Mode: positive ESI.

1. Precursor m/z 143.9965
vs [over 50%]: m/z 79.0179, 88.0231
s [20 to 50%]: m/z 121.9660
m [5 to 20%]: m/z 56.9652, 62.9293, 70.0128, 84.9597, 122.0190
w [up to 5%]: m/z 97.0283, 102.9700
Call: Unassigned. tR 5.9 min.

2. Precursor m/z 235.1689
vs [over 50%]: m/z 235.1690 [C15H23O2+ (precursor)]
s [20 to 50%]: m/z 179.1065 [C11H15O2+ (loss of C4H8)]
m [5 to 20%]: m/z 57.0703 [C4H9+]
w [up to 5%]: m/z 59.0496 [C3H7O+], 87.0440 [C4H7O2+]
Call: The ion is C15H23O2+. tR 6.2 min.

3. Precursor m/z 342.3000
vs [over 50%]: m/z 282.2785 [C18H36NO+ (loss of C2H4O2)]
m [5 to 20%]: m/z 86.0600 [C4H8NO+], 163.0757, 283.2815, 324.2907 [C20H38NO2+ (loss of H2O)]
Call: C20H40NO3+; most likely C20H39NO3 as [M+H]+. No structure assigned. tR 7.4 min.

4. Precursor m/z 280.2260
vs [over 50%]: m/z 280.2263 [C17H30NO2+ (precursor)]
s [20 to 50%]: m/z 262.2154 [C17H28NO+ (loss of H2O)]
m [5 to 20%]: m/z 138.1276 [C9H16N+], 150.1274 [C10H16N+]
w [up to 5%]: m/z 53.0413, 53.9896, 55.0545 [C4H7+], 67.0541 [C5H7+], 80.0498 [C5H6N+], 81.0697 [C6H9+], 82.9446, 83.0856 [C6H11+], 84.9596, 97.1014 [C7H13+], 98.0463, 109.1010 [C8H13+], 149.0230
Call: The ion is C17H30NO2+. tR 6.4 min.

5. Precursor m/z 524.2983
vs [over 50%]: m/z 339.2895 [C21H39O3+]
m [5 to 20%]: m/z 69.0703 [C5H9+], 83.0856 [C6H11+], 95.0854 [C7H11+], 97.1012 [C7H13+], 109.1010 [C8H13+], 121.1011 [C9H13+], 340.2925
w [up to 5%]: m/z 57.0341, 57.0702 [C4H9+], 81.0701 [C6H9+], 93.0701 [C7H9+], 135.1169, 149.1319, 183.7930, 193.9262, 280.2767, 303.9561
Call: The ion is C24H47NO9P+. Class: Glycerophospholipids. tR 6.2 min.

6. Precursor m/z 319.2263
vs [over 50%]: m/z 71.0858 [C5H11+], 99.0805 [C6H11O+]
s [20 to 50%]: m/z 91.0542 [C7H7+], 117.0697 [C9H9+], 119.0854 [C9H11+], 137.0959 [C9H13O+], 151.1120 [C10H15O+], 169.1012 [C13H13+], 185.1326 [C14H17+], 187.1116 [C13H15O+], 203.1435 [C14H19O+]
m [5 to 20%]: m/z 55.0546 [C4H7+], 67.0545 [C5H7+], 81.0701 [C6H9+], 83.0492 [C5H7O+], 95.0494 [C6H7O+], 121.0652 [C8H9O+], 123.0804 [C8H11O+], 129.0699 [C10H9+], 131.0856 [C10H11+], 143.0857 [C11H11+], 145.1020 [C11H13+], 159.1156, 178.0749, 217.1600, 235.1702, 243.7646, 319.2239 [C20H31O3+ (precursor)]
Call: The ion is C20H31O3+. tR 6.5 min.

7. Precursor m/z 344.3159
vs [over 50%]: m/z 60.0448 [C2H6NO+], 326.3053 [C20H40NO2+ (loss of H2O)]
s [20 to 50%]: m/z 266.2835 [C18H36N+ (loss of C2H6O3)], 284.2936 [C18H38NO+ (loss of C2H4O2)]
m [5 to 20%]: m/z 67.0546 [C5H7+], 70.0655 [C4H8N+], 81.0699 [C6H9+], 83.0856 [C6H11+], 95.0856 [C7H11+], 97.1012 [C7H13+], 109.1011 [C8H13+], 308.2947 [C20H38NO+ (loss of 2 H2O)], 327.3097
w [up to 5%]: m/z 69.0341, 89.0600, 159.1329, 163.0745, 328.7111
Call: [M+H]+ of Cer 20:0;O2, C20H41NO3. tR 7.0 min.

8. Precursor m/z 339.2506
vs [over 50%]: m/z 89.0596, 339.2498 [C18H36NaO4+ (precursor)]
s [20 to 50%]: m/z 133.0857
m [5 to 20%]: m/z 57.0705 [C4H9+], 71.0860 [C5H11+], 85.1014 [C6H13+], 95.0859 [C7H11+], 195.1228, 321.1823, 321.2639
w [up to 5%]: m/z 55.0406, 71.8885, 218.2542, 238.1379, 302.1604
Call: C18H36NaO4+; most likely C18H36O4 as [M+Na]+. No structure assigned. tR 5.8 min.

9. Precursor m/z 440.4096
vs [over 50%]: m/z 340.3209 [C21H42NO2+], 440.4099 [C27H54NO3+ (precursor)]
s [20 to 50%]: m/z 102.0913 [C5H12NO+], 283.2625 [C18H35O2+]
m [5 to 20%]: m/z 57.0704 [C4H9+], 62.0603 [C2H8NO+], 85.0649 [C5H9O+], 341.3256
w [up to 5%]: m/z 62.0578, 81.0700 [C6H9+], 84.0808 [C5H10N+], 89.0595, 123.1173, 227.1242, 284.2665, 300.2888 [C18H38NO2+]
Call: C27H54NO3+; most likely C27H53NO3 as [M+H]+. No structure assigned. Class: Fatty Acyls. tR 6.8 min.
Chance of each structure for C27H53NO3 [M+H]+: CCCCCCCCCCCCCCCC(=O)OCCN1C(C)(C)CC(O)CC1(C)C (in silico): 20%; not listed: 80%

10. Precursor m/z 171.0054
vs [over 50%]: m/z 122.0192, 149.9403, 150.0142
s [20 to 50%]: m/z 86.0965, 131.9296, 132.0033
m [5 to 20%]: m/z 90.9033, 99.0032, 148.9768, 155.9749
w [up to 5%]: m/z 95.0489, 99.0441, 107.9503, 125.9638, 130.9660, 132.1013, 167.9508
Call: No annotation. tR 7.0 min.

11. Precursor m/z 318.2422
vs [over 50%]: m/z 150.1277 [C10H16N+]
s [20 to 50%]: m/z 318.2422 [C20H32NO2+ (precursor)]
m [5 to 20%]: m/z 94.0651 [C6H8N+], 151.1312, 190.1590 [C13H20N+]
w [up to 5%]: m/z 176.1432
Call: C20H32NO2+; most likely C20H31NO2 as [M+H]+. No structure assigned. tR 6.7 min.

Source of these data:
Source: Homo sapiens
Mass spectrometer: Q Exactive
Study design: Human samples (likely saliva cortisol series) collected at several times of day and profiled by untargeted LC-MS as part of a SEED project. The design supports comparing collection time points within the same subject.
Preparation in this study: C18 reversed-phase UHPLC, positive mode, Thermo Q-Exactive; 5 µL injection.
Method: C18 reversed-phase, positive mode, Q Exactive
Time: waking
Project: SEED - - part 1 Jan 2018
Tags: SEED, Human
